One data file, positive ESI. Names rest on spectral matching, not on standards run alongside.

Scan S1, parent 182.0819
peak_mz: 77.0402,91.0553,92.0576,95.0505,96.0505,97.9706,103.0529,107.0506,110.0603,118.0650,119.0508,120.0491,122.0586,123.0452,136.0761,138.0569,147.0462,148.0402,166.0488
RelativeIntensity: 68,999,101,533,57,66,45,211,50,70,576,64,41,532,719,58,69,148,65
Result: Formula C9H11NO3, ion [M+H]+. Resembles Tyrosine (NC(Cc1ccc(O)cc1)C(=O)O) but not peak for peak; possibly an isomer. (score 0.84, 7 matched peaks). RT 0.4 min.
Peak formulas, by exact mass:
136.0761 = C8H10NO+ (loss of CH2O2)
123.0452 = C7H7O2+ (loss of C2H5NO)
119.0508 = C8H7O+ (loss of CH5NO2)
107.0506 = C7H7O+ (loss of C2H5NO2)
95.0505 = C6H7O+ (loss of C3H5NO2)
91.0553 = C7H7+ (loss of C2H5NO3)

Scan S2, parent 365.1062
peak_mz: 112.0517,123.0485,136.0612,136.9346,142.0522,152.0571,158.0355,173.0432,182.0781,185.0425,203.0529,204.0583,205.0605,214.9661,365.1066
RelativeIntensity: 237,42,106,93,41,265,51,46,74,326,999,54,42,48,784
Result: The ion is C12H22NaO11+. (p = 0.99). RT 0.3 min.
Peak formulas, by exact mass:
365.1066 = C12H22NaO11+ (precursor)
214.9661 = CH4NaO11+
203.0529 = C6H12NaO6+
185.0425 = C6H10NaO5+
173.0432 = C5H10NaO5+

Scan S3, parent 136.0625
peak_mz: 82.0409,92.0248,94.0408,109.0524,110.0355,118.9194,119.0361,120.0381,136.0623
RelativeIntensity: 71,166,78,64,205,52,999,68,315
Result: Level 2: Adenine | C5H5N5 | [M+H]+ | Nc1ncnc2[nH]cnc12. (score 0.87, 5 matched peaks). RT 0.3 min.
Peak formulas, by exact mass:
136.0623 = C5H6N5+ (precursor)
119.0361 = C5H3N4+ (loss of NH3)
109.0524 = C4H5N4+ (loss of HCN)
94.0408 = C4H4N3+ (loss of CH2N2)
92.0248 = C4H2N3+ (loss of CH4N2)
82.0409 = C3H4N3+ (loss of C2H2N2)

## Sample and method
Organism: Diceros bicornis
Mass spectrometer: maXis
Preparation in this study: Serum extracted with methanol; C18 reversed-phase UHPLC on Bruker maXis Q-TOF, positive mode LC-MS/MS.
This injection: material: serum; extract: methanol
Dataset: SD Zoo - Rhino serum - 2020
